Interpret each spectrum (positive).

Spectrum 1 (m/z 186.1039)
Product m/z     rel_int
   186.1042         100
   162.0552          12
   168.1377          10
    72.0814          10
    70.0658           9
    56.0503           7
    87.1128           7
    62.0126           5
No annotation. It comes off at 3.1 min.

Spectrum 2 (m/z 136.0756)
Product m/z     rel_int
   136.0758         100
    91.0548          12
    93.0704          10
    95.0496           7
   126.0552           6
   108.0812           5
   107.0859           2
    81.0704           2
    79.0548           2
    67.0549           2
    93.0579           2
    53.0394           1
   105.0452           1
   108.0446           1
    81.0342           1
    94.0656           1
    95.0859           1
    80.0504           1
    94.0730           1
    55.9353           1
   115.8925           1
Composition C8H10NO+; not identified further. Estimated probability 1.00. It comes off at 3.1 min.
Assigned peaks: 136.0758: C8H10NO+ precursor; 108.0812: C7H10N+ (loss of CO); 108.0446: C6H6NO+ (loss of C2H4); 95.0496: C6H7O+ (loss of C2H3N); 94.0656: C6H8N+ (loss of C2H2O); 93.0704: C7H9+ (loss of HNCO); 91.0548: C7H7+ (loss of CH3NO); 81.0704: C6H9+ (loss of C2HNO); 81.0342: C5H5O+ (loss of C3H5N); 80.0504: C5H6N+ (loss of C3H4O); 79.0548: C6H7+ (loss of C2H3NO); 67.0549: C5H7+ (loss of C3H3NO); 53.0394: C4H5+ (loss of C4H5NO)

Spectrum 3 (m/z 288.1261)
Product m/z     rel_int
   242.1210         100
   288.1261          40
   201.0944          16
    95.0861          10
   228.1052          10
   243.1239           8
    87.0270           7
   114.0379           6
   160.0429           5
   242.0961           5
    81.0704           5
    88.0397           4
Composition C13H22NO4S+; not identified further. Class: Carboxylic acids and derivatives. Estimated probability 0.91. It comes off at 3.1 min.
Assigned peaks: 288.1261: C13H22NO4S+ precursor; 242.1210: C12H20NO2S+ (loss of CH2O2); 228.1052: C11H18NO2S+ (loss of C2H4O2); 201.0944: C10H17O2S+ (loss of C3H5NO2); 160.0429: C6H10NO2S+ (loss of C7H12O2); 114.0379: C5H8NS+ (loss of C8H14O4); 95.0861: C7H11+ (loss of C6H11NO4S); 88.0397: C3H6NO2+; 87.0270: C4H7S+; 81.0704: C6H9+

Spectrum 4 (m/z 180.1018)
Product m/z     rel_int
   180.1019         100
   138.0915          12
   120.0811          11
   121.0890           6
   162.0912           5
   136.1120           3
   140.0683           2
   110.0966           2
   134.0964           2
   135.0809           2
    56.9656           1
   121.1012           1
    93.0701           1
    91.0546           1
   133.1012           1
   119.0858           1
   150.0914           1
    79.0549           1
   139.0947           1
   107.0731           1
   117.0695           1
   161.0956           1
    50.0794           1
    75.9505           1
Composition C10H14NO2+; not identified further. Estimated probability 0.99. It comes off at 3.2 min.
Assigned peaks: 180.1019: C10H14NO2+ precursor; 162.0912: C10H12NO+ (loss of H2O); 150.0914: C9H12NO+ (loss of CH2O); 138.0915: C8H12NO+ (loss of C2H2O); 136.1120: C9H14N+ (loss of CO2); 135.0809: C9H11O+ (loss of CH3NO); 134.0964: C9H12N+ (loss of CH2O2); 121.1012: C9H13+ (loss of CHNO2); 121.0890: C8H11N+•; 120.0811: C8H10N+ (loss of C2H4O2); 119.0858: C9H11+ (loss of CH3NO2); 117.0695: C9H9+ (loss of CH5NO2); 110.0966: C7H12N+ (loss of C3H2O2); 93.0701: C7H9+ (loss of C3H5NO2); 91.0546: C7H7+ (loss of C3H7NO2); 79.0549: C6H7+ (loss of C4H7NO2)

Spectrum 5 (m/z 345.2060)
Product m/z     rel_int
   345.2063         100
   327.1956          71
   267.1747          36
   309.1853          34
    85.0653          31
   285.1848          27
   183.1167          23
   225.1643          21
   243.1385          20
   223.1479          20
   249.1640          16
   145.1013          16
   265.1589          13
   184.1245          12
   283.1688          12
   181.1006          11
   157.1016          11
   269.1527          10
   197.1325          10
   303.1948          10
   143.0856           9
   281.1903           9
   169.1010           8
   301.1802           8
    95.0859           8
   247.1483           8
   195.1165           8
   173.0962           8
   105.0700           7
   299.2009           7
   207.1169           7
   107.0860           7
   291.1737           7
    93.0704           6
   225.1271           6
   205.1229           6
Composition C21H29O4+; not identified further. Estimated probability 1.00. It comes off at 3.2 min.
Assigned peaks: 345.2063: C21H29O4+ precursor; 327.1956: C21H27O3+ (loss of H2O); 309.1853: C21H25O2+ (loss of 2 H2O); 301.1802: C19H25O3+ (loss of C2H4O); 299.2009: C20H27O2+ (loss of CH2O2); 285.1848: C19H25O2+ (loss of C2H4O2); 281.1903: C20H25O+ (loss of CH2O2 + H2O); 267.1747: C19H23O+ (loss of C2H6O3); 265.1589: C19H21O+ (loss of C2H8O3); 249.1640: C19H21+ (loss of C2H8O4); 247.1483: C19H19+ (loss of C2H10O4); 243.1385: C16H19O2+ (loss of C5H10O2); 225.1643: C17H21+ (loss of C4H8O4); 225.1271: C16H17O+ (loss of C5H12O3); 223.1479: C17H19+ (loss of C4H10O4); 205.1229: C13H17O2+ (loss of C8H12O2); 197.1325: C15H17+ (loss of C6H12O4); 195.1165: C15H15+ (loss of C6H14O4); 184.1245: C14H16+•; 183.1167: C14H15+ (loss of C7H14O4); 181.1006: C14H13+ (loss of C7H16O4); 173.0962: C12H13O+ (loss of C9H16O3); 169.1010: C13H13+ (loss of C8H16O4); 157.1016: C12H13+ (loss of C9H16O4); 145.1013: C11H13+; 143.0856: C11H11+; 107.0860: C8H11+; 105.0700: C8H9+; 95.0859: C7H11+; 93.0704: C7H9+; 85.0653: C5H9O+

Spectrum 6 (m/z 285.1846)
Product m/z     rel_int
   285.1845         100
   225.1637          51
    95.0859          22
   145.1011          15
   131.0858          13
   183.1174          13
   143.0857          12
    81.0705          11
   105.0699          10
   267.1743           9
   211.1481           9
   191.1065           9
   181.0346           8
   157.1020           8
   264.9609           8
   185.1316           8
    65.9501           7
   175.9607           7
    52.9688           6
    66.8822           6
Composition C19H25O2+; not identified further. Estimated probability 1.00. It comes off at 3.2 min.
Assigned peaks: 285.1845: C19H25O2+ precursor; 267.1743: C19H23O+ (loss of H2O); 225.1637: C17H21+ (loss of C2H4O2); 211.1481: C16H19+ (loss of C3H6O2); 191.1065: C12H15O2+ (loss of C7H10); 183.1174: C14H15+ (loss of C5H10O2); 157.1020: C12H13+ (loss of C7H12O2); 145.1011: C11H13+ (loss of C8H12O2); 143.0857: C11H11+ (loss of C8H14O2); 131.0858: C10H11+ (loss of C9H14O2); 105.0699: C8H9+ (loss of C11H16O2); 95.0859: C7H11+ (loss of C12H14O2); 81.0705: C6H9+

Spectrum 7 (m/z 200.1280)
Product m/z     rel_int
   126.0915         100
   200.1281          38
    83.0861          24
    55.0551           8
Likely formula C10H17NO3 ([M+H]+, ion C10H18NO3+). Estimated probability 0.96. It comes off at 3.3 min.
Assigned peaks: 200.1281: C10H18NO3+ precursor; 126.0915: C7H12NO+ (loss of C3H6O2); 83.0861: C6H11+ (loss of C4H7NO3); 55.0551: C4H7+ (loss of C6H11NO3)

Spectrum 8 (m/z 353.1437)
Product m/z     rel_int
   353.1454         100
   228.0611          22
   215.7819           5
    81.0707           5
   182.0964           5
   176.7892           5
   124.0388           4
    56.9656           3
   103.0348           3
No annotation. It comes off at 3.3 min.

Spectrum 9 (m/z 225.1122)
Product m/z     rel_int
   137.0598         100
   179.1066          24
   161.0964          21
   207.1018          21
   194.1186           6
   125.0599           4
Likely formula C12H16O4 ([M+H]+, ion C12H17O4+). Estimated probability 0.96. It comes off at 3.3 min.
Assigned peaks: 207.1018: C12H15O3+ (loss of H2O); 179.1066: C11H15O2+ (loss of CH2O2); 161.0964: C11H13O+ (loss of CH2O2 + H2O); 137.0598: C8H9O2+ (loss of C4H8O2); 125.0599: C7H9O2+ (loss of C5H8O2)

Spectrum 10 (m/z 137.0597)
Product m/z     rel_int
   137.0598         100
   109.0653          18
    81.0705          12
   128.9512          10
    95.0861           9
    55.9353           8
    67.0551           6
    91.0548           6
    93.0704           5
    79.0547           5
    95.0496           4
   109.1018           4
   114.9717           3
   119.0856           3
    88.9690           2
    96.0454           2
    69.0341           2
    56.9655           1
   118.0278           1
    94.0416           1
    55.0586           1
Composition C8H9O2+; not identified further. Estimated probability 1.00. It comes off at 3.3 min.
Assigned peaks: 137.0598: C8H9O2+ precursor; 109.0653: C7H9O+ (loss of CO); 95.0496: C6H7O+ (loss of C2H2O); 93.0704: C7H9+ (loss of CO2); 91.0548: C7H7+ (loss of CH2O2); 81.0705: C6H9+ (loss of C2O2); 79.0547: C6H7+ (loss of C2H2O2); 69.0341: C4H5O+ (loss of C4H4O); 67.0551: C5H7+ (loss of C3H2O2)

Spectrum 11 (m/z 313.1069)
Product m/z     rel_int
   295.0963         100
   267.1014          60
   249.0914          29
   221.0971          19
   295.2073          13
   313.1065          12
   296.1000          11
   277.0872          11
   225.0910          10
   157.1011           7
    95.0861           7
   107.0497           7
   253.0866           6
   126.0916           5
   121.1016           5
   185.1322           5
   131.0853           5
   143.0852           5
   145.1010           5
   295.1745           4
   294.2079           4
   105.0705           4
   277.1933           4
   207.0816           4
Likely formula C18H16O5 ([M+H]+, ion C18H17O5+). Estimated probability 0.85. It comes off at 3.4 min.
Assigned peaks: 313.1065: C18H17O5+ precursor; 295.0963: C18H15O4+ (loss of H2O); 277.0872: C18H13O3+ (loss of 2 H2O); 267.1014: C17H15O3+ (loss of CH2O2); 253.0866: C16H13O3+ (loss of C2H4O2); 249.0914: C17H13O2+ (loss of CH2O2 + H2O); 225.0910: C15H13O2+ (loss of C3H4O3); 221.0971: C16H13O+ (loss of C2H4O4); 207.0816: C15H11O+ (loss of C3H6O4); 157.1011: C12H13+ (loss of C6H4O5); 145.1010: C11H13+ (loss of C7H4O5); 143.0852: C11H11+ (loss of C7H6O5); 131.0853: C10H11+ (loss of C8H6O5); 107.0497: C7H7O+; 105.0705: C8H9+; 95.0861: C7H11+

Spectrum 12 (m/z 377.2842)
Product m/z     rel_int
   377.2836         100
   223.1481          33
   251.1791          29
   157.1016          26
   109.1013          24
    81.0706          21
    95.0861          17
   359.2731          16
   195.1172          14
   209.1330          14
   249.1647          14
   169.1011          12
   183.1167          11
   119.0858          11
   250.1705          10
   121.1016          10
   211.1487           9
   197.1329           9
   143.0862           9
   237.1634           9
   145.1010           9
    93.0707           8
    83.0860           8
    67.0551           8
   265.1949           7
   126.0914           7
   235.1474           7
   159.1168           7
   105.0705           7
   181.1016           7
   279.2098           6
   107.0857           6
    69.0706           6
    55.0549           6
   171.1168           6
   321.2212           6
Composition C27H37O+; not identified further. Class: Steroids and steroid derivatives. Estimated probability 0.92. It comes off at 3.4 min.
Assigned peaks: 377.2836: C27H37O+ precursor; 359.2731: C27H35+ (loss of H2O); 321.2212: C23H29O+ (loss of C4H8); 265.1949: C20H25+ (loss of C7H12O); 251.1791: C19H23+ (loss of C8H14O); 249.1647: C19H21+ (loss of C8H16O); 237.1634: C18H21+ (loss of C9H16O); 223.1481: C17H19+ (loss of C10H18O); 211.1487: C16H19+ (loss of C11H18O); 209.1330: C16H17+ (loss of C11H20O); 197.1329: C15H17+ (loss of C12H20O); 195.1172: C15H15+ (loss of C12H22O); 183.1167: C14H15+ (loss of C13H22O); 181.1016: C14H13+ (loss of C13H24O); 171.1168: C13H15+; 169.1011: C13H13+; 159.1168: C12H15+; 157.1016: C12H13+; 145.1010: C11H13+; 143.0862: C11H11+; 121.1016: C9H13+; 119.0858: C9H11+; 109.1013: C8H13+; 107.0857: C8H11+; 105.0705: C8H9+; 95.0861: C7H11+; 93.0707: C7H9+; 83.0860: C6H11+; 81.0706: C6H9+; 69.0706: C5H9+; 67.0551: C5H7+; 55.0549: C4H7+

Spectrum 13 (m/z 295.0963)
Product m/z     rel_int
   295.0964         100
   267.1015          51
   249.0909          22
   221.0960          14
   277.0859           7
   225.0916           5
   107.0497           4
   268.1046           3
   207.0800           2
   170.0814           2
Composition C18H15O4+; not identified further. Estimated probability 1.00. It comes off at 3.4 min.
Assigned peaks: 295.0964: C18H15O4+ precursor; 277.0859: C18H13O3+ (loss of H2O); 267.1015: C17H15O3+ (loss of CO); 249.0909: C17H13O2+ (loss of CH2O2); 225.0916: C15H13O2+ (loss of C3H2O2); 221.0960: C16H13O+ (loss of C2H2O3); 207.0800: C15H11O+ (loss of C3H4O3); 107.0497: C7H7O+ (loss of C11H8O3)

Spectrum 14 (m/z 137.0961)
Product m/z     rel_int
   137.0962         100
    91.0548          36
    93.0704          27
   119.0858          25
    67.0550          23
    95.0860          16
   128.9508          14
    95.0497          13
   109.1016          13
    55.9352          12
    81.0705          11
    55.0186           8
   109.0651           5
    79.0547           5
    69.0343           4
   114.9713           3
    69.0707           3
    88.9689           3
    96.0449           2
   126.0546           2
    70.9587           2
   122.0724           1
Composition C9H13O+; not identified further. Estimated probability 1.00. It comes off at 3.4 min.
Assigned peaks: 137.0962: C9H13O+ precursor; 119.0858: C9H11+ (loss of H2O); 109.1016: C8H13+ (loss of CO); 109.0651: C7H9O+ (loss of C2H4); 95.0860: C7H11+ (loss of C2H2O); 95.0497: C6H7O+ (loss of C3H6); 93.0704: C7H9+ (loss of C2H4O); 91.0548: C7H7+ (loss of C2H6O); 81.0705: C6H9+ (loss of C3H4O); 79.0547: C6H7+ (loss of C3H6O); 69.0707: C5H9+ (loss of C4H4O); 69.0343: C4H5O+ (loss of C5H8); 67.0550: C5H7+ (loss of C4H6O); 55.0186: C3H3O+ (loss of C6H10)

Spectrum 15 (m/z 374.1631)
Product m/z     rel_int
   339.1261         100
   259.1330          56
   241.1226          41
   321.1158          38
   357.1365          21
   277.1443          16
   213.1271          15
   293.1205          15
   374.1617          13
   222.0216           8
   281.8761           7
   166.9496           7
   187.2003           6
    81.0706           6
Likely formula C17H24O6S ([M+NH4]+, ion C17H28NO6S+). Estimated probability 0.96. It comes off at 3.5 min.
Assigned peaks: 374.1617: C17H28NO6S+ precursor; 357.1365: C17H25O6S+ (loss of NH3); 339.1261: C17H23O5S+ (loss of H2O + NH3); 321.1158: C17H21O4S+ (loss of 2 H2O + NH3); 293.1205: C16H21O3S+ (loss of CH7NO3); 277.1443: C16H21O4+ (loss of CH7NO2S); 259.1330: C16H19O3+ (loss of CH9NO3S); 241.1226: C16H17O2+ (loss of CH11NO4S); 213.1271: C15H17O+ (loss of C2H11NO5S); 81.0706: C6H9+

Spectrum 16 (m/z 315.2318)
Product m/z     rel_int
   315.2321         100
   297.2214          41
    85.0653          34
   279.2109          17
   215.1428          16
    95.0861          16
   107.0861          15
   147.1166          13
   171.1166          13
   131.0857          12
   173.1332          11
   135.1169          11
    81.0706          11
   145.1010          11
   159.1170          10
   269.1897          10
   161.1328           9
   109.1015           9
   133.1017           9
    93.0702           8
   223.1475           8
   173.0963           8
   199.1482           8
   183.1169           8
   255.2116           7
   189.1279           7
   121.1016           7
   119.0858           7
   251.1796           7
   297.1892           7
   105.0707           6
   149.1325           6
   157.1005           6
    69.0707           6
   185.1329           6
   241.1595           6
Composition C21H31O2+; not identified further. Class: Steroids and steroid derivatives. Estimated probability 1.00. It comes off at 3.5 min.
Assigned peaks: 315.2321: C21H31O2+ precursor; 297.2214: C21H29O+ (loss of H2O); 279.2109: C21H27+ (loss of 2 H2O); 269.1897: C19H25O+ (loss of C2H6O); 255.2116: C19H27+ (loss of C2H4O2); 251.1796: C19H23+ (loss of C2H8O2); 241.1595: C17H21O+ (loss of C4H10O); 215.1428: C15H19O+ (loss of C6H12O); 199.1482: C15H19+ (loss of C6H12O2); 189.1279: C13H17O+ (loss of C8H14O); 185.1329: C14H17+ (loss of C7H14O2); 183.1169: C14H15+ (loss of C7H16O2); 173.1332: C13H17+ (loss of C8H14O2); 173.0963: C12H13O+ (loss of C9H18O); 171.1166: C13H15+ (loss of C8H16O2); 161.1328: C12H17+ (loss of C9H14O2); 159.1170: C12H15+ (loss of C9H16O2); 149.1325: C11H17+ (loss of C10H14O2); 147.1166: C11H15+ (loss of C10H16O2); 145.1010: C11H13+ (loss of C10H18O2); 135.1169: C10H15+ (loss of C11H16O2); 133.1017: C10H13+ (loss of C11H18O2); 131.0857: C10H11+ (loss of C11H20O2); 121.1016: C9H13+ (loss of C12H18O2); 119.0858: C9H11+ (loss of C12H20O2); 109.1015: C8H13+; 107.0861: C8H11+; 105.0707: C8H9+; 95.0861: C7H11+; 93.0702: C7H9+; 85.0653: C5H9O+; 81.0706: C6H9+; 69.0707: C5H9+

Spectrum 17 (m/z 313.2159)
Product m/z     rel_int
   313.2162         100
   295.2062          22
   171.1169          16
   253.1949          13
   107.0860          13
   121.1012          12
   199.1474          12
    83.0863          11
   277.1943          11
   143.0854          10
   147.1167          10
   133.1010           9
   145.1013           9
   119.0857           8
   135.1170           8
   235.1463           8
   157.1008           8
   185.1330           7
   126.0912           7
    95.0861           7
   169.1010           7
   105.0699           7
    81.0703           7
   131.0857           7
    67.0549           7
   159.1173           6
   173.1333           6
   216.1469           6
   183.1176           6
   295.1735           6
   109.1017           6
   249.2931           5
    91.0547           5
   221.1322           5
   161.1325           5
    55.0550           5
Composition C21H29O2+; not identified further. Estimated probability 1.00. It comes off at 3.5 min.
Assigned peaks: 313.2162: C21H29O2+ precursor; 295.2062: C21H27O+ (loss of H2O); 253.1949: C19H25+ (loss of C2H4O2); 185.1330: C14H17+ (loss of C7H12O2); 183.1176: C14H15+ (loss of C7H14O2); 173.1333: C13H17+ (loss of C8H12O2); 171.1169: C13H15+ (loss of C8H14O2); 169.1010: C13H13+ (loss of C8H16O2); 161.1325: C12H17+ (loss of C9H12O2); 159.1173: C12H15+ (loss of C9H14O2); 157.1008: C12H13+ (loss of C9H16O2); 147.1167: C11H15+ (loss of C10H14O2); 145.1013: C11H13+ (loss of C10H16O2); 143.0854: C11H11+ (loss of C10H18O2); 135.1170: C10H15+ (loss of C11H14O2); 133.1010: C10H13+ (loss of C11H16O2); 131.0857: C10H11+ (loss of C11H18O2); 121.1012: C9H13+ (loss of C12H16O2); 119.0857: C9H11+ (loss of C12H18O2); 109.1017: C8H13+; 107.0860: C8H11+; 105.0699: C8H9+; 95.0861: C7H11+; 91.0547: C7H7+; 83.0863: C6H11+; 81.0703: C6H9+; 67.0549: C5H7+; 55.0550: C4H7+

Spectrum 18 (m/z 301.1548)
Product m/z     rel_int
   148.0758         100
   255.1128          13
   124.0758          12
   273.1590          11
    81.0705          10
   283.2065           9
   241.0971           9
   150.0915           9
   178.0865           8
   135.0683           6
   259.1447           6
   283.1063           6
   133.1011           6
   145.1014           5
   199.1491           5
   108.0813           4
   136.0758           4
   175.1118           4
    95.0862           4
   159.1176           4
Composition C17H21N2O3+; not identified further. Estimated probability 1.00. It comes off at 3.5 min.
Assigned peaks: 259.1447: C15H19N2O2+ (loss of C2H2O); 255.1128: C15H15N2O2+ (loss of C2H6O); 241.0971: C14H13N2O2+ (loss of C3H8O); 199.1491: C15H19+ (loss of C2H2N2O3); 178.0865: C10H12NO2+ (loss of C7H9NO); 175.1118: C12H15O+ (loss of C5H6N2O2); 159.1176: C12H15+ (loss of C5H6N2O3); 150.0915: C9H12NO+ (loss of C8H9NO2); 148.0758: C9H10NO+ (loss of C8H11NO2); 145.1014: C11H13+ (loss of C6H8N2O3); 136.0758: C8H10NO+ (loss of C9H11NO2); 133.1011: C10H13+ (loss of C7H8N2O3); 124.0758: C7H10NO+ (loss of C10H11NO2); 108.0813: C7H10N+ (loss of C10H11NO3); 95.0862: C7H11+; 81.0705: C6H9+

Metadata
Source: Rattus norvegicus
Instrument: Q Exactive
Preparation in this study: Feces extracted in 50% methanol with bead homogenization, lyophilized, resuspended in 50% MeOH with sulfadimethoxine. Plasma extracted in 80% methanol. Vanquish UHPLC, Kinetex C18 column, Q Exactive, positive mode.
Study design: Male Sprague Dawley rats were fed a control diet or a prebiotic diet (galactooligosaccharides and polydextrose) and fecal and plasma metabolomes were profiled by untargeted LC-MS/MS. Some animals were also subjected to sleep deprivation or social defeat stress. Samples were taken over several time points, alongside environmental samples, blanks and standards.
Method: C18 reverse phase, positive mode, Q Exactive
Treatment: control diet
Latitude and longitude as deposited: 42.06 N, 87.67 W
Material: feces
Strain: Sprague Dawley
Extract: methanol-water methanol-water (1:1)
Sleep: sleep deprivation
Time: time point 4
Data set: ONR Primary - Stool and Plasma
Accession: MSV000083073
